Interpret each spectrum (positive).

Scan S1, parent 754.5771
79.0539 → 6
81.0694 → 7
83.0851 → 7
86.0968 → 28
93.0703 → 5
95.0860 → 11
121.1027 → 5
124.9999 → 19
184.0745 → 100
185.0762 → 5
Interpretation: Fragment formulas: 95.0860 C7H11+, 86.0968 C5H12N+. The ion is C43H81NO7P+. Confidence 0.99. Elutes at 283 s.

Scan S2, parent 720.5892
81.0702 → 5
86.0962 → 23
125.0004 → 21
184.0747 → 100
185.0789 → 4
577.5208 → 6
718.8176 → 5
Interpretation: [M+H]+ of PC O-32:0, C40H82NO7P (rule-based lipid annotation). Elutes at 286 s.

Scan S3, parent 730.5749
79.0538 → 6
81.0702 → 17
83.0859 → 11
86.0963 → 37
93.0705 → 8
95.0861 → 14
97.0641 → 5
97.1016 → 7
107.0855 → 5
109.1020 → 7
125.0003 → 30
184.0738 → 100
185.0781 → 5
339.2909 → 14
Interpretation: The ion is C41H81NO7P+. Confidence 0.99. Elutes at 287 s.

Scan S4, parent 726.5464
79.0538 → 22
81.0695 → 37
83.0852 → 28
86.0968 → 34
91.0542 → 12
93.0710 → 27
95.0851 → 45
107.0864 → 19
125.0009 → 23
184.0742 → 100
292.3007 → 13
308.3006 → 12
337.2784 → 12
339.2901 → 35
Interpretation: Peaks explained: 339.2901 C21H39O3+, 95.0851 C7H11+, 86.0968 C5H12N+, 81.0695 C6H9+. Level 4: C41H77NO7P+. Elutes at 288 s.

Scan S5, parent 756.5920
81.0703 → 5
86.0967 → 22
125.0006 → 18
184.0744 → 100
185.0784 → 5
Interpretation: Peaks explained: 86.0967 C5H12N+, 81.0703 C6H9+. The ion is C43H83NO7P+. Confidence 0.99. Elutes at 290 s.

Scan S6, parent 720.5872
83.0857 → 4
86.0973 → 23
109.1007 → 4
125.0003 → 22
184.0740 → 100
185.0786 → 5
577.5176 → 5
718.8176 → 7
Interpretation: Lipid: PC O-32:0 (C40H82NO7P, [M+H]+). Elutes at 296 s.

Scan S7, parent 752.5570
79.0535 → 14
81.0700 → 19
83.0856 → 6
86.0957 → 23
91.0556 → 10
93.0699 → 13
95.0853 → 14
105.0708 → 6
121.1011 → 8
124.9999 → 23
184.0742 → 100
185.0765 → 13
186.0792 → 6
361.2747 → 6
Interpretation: Fragment formulas: 95.0853 C7H11+, 86.0957 C5H12N+, 81.0700 C6H9+. Level 4: C43H79NO7P+. Elutes at 297 s.

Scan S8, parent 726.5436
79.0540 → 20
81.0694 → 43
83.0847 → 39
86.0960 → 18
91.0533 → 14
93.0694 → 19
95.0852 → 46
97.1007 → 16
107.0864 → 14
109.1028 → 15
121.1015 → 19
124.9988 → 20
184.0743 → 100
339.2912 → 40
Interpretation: Ion formula probably C41H77NO7P+. This ion alone may not settle the call. Confidence 0.80. Elutes at 297 s.

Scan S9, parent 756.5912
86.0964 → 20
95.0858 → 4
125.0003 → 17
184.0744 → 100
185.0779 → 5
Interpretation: Assigned ions: 95.0858 C7H11+, 86.0964 C5H12N+. The ion is C43H83NO7P+. Confidence 0.99. Elutes at 302 s.

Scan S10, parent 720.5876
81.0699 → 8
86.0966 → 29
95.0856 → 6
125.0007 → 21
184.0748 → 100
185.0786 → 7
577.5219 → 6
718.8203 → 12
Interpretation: Fragment formulas: 86.0966 C5H12N+, 81.0699 C6H9+. ether phosphatidylcholine; PC O-32:0; C40H82NO7P; [M+H]+. Elutes at 304 s.

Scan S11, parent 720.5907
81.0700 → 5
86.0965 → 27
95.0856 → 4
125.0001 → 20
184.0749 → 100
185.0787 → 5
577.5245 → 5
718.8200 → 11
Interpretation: Fragments: 577.5245 C37H69O4+, 86.0965 C5H12N+. Level 3: PC O-32:0 | C40H82NO7P | [M+H]+. Elutes at 306 s.

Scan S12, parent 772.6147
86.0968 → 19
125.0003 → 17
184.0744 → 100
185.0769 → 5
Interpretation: [M+H]+ of PC O-36:2, C44H86NO7P. Confidence 0.96. Elutes at 310 s.

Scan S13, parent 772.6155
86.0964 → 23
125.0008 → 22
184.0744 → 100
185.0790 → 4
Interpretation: [M+H]+ of PC O-36:2, C44H86NO7P. Confidence 0.97. Elutes at 315 s.

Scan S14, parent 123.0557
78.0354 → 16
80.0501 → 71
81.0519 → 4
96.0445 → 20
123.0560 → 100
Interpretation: Peaks explained: 96.0445 C5H6NO+, 80.0501 C5H6N+, 78.0354 C5H4N+. Best structure, with high confidence: Nicotinamide, NC(=O)c1cccnc1 (C6H6N2O, [M+H]+). Confidence 0.91. Elutes at 332 s.
Structure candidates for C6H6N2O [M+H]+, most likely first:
  Nicotinamide, NC(=O)c1cccnc1 (0.91)
  none of these (0.09)

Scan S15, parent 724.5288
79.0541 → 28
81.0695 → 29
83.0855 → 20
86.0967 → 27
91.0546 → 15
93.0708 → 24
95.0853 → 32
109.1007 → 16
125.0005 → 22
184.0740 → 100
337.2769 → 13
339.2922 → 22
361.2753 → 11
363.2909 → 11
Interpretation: Peaks explained: 339.2922 C21H39O3+, 95.0853 C7H11+, 93.0708 C7H9+, 86.0967 C5H12N+, 81.0695 C6H9+, 79.0541 C6H7+. Ion formula probably C41H75NO7P+. Confidence 0.56. Elutes at 347 s.

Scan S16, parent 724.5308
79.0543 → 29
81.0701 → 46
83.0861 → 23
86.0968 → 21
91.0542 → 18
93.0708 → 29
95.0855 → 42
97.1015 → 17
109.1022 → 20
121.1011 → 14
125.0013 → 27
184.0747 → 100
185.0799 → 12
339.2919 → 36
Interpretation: Fragment formulas: 339.2919 C21H39O3+, 95.0855 C7H11+, 81.0701 C6H9+. Ion formula probably C41H75NO7P+. Confidence 0.56. Elutes at 350 s.

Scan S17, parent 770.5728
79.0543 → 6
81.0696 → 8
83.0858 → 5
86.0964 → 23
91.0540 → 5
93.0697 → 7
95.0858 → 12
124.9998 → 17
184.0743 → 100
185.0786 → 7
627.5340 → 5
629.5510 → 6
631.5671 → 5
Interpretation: Fragments: 95.0858 C7H11+, 86.0964 C5H12N+, 81.0696 C6H9+. The ion is C43H81NO8P+. Confidence 0.99. Elutes at 354 s.

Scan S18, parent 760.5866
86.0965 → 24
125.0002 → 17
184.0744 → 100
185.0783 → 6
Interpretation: Lipid: PC 34:1 (C42H82NO8P, [M+H]+). Elutes at 357 s.

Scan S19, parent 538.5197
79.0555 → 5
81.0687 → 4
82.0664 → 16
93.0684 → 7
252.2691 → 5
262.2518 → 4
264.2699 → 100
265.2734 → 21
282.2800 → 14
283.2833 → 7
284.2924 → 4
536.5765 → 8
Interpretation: Peaks explained: 282.2800 C18H36NO+, 264.2699 C18H34N+, 252.2691 C17H34N+, 93.0684 C7H9+, 82.0664 C5H8N+, 79.0555 C6H7+. Level 3: Cer 18:1;O2/16:0 | C34H67NO3 | [M+H]+. Elutes at 359 s.

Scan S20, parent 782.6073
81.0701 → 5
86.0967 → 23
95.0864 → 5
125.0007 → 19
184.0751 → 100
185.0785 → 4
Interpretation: Ion formula probably C45H85NO7P+. Confidence 0.85. Elutes at 367 s.

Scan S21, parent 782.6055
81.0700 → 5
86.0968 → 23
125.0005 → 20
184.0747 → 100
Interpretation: Ion formula probably C45H85NO7P+. Confidence 0.85. Elutes at 369 s.

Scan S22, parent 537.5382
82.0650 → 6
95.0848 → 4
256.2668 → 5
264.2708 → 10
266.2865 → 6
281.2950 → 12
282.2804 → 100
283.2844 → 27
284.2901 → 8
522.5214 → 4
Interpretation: C34H69N2O2+; most likely C34H68N2O2 as [M+H]+. No structure assigned. Confidence 0.94. Elutes at 372 s.
Structure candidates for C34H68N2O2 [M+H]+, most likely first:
  N-[2-(hexadecanoylamino)ethyl]hexadecanamide, CCCCCCCCCCCCCCCC(=O)NCCNC(=O)CCCCCCCCCCCCCCC (0.50)
  none of these (0.50)

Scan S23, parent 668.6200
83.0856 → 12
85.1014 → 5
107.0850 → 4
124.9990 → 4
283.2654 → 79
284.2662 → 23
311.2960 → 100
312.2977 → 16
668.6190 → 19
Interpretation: Ion formula probably C41H82NO5+. Elutes at 380 s.

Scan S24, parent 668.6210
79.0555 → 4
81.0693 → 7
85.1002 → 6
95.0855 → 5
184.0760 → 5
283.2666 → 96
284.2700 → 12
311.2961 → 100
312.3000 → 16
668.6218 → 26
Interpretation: Ion formula probably C41H82NO5+. Elutes at 381 s.

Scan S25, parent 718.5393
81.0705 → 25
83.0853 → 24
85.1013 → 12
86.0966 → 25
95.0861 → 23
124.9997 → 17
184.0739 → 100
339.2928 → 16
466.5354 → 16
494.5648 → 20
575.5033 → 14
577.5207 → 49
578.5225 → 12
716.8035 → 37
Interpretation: The ion is C39H77NO8P+. Confidence 0.98. Elutes at 387 s.

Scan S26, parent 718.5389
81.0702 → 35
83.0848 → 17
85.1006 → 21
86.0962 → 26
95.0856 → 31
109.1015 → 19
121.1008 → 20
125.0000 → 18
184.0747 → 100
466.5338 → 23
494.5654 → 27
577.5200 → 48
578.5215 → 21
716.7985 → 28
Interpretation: Fragment formulas: 577.5200 C37H69O4+, 95.0856 C7H11+, 81.0702 C6H9+. The ion is C39H77NO8P+. Confidence 0.98. Elutes at 390 s.

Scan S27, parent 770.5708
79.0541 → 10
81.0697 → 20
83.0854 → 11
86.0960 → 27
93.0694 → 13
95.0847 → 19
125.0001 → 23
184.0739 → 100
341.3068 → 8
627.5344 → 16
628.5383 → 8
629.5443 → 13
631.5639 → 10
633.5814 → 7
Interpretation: The ion is C43H81NO8P+. Confidence 0.97. Elutes at 401 s.

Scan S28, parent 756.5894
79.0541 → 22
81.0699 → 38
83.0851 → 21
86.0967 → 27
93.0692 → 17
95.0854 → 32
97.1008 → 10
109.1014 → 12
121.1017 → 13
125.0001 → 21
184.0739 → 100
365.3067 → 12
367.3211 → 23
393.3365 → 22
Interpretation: Precursor ion composition C43H83NO7P+; no structure assigned. Elutes at 402 s.

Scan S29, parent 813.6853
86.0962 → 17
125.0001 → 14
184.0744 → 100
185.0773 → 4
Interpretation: Lipid: SM 42:2;O2 (C47H93N2O6P, [M+H]+). Elutes at 406 s.

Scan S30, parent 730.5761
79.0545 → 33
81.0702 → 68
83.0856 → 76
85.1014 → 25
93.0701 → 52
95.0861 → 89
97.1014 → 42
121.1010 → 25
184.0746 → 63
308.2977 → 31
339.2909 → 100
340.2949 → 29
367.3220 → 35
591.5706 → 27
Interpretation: Assigned ions: 339.2909 C21H39O3+, 95.0861 C7H11+, 83.0856 C6H11+. The ion is C41H81NO7P+. Confidence 1.00. Elutes at 410 s.

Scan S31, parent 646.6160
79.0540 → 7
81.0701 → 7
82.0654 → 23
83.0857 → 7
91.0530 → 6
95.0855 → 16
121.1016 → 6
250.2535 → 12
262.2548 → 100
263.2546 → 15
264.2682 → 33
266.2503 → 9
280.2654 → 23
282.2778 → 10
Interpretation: Fragments are those of a ceramide. Mass fits Cer 42:3;O2, C42H79NO3, as [M+H]+. Elutes at 414 s.

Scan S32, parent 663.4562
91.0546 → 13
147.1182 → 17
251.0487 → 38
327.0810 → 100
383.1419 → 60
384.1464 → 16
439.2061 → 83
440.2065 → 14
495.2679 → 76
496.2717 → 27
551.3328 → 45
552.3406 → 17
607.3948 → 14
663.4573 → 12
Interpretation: Level 3: C42H63O4P | [M+H]+ | Tris(2,4-di-tert-butylphenyl)phosphate or isomer | CC(C)(C)c1ccc(OP(=O)(Oc2ccc(C(C)(C)C)cc2C(C)(C)C)Oc2ccc(C(C)(C)C)cc2C(C)(C)C)c(C(C)(C)C)c1. Elutes at 416 s.

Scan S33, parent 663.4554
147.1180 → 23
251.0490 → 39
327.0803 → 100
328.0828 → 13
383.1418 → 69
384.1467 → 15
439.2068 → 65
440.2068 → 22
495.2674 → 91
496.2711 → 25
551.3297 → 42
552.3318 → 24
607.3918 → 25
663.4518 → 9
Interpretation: Formula C42H63O4P, ion [M+H]+. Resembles Tris(2,4-di-tert-butylphenyl)phosphate (CC(C)(C)c1ccc(OP(=O)(Oc2ccc(C(C)(C)C)cc2C(C)(C)C)Oc2ccc(C(C)(C)C)cc2C(C)(C)C)c(C(C)(C)C)c1) but not peak for peak; possibly an isomer. Elutes at 418 s.

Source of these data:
Organisms in the study include: Mus musculus, Trypanosoma cruzi
MS platform: maXis
Study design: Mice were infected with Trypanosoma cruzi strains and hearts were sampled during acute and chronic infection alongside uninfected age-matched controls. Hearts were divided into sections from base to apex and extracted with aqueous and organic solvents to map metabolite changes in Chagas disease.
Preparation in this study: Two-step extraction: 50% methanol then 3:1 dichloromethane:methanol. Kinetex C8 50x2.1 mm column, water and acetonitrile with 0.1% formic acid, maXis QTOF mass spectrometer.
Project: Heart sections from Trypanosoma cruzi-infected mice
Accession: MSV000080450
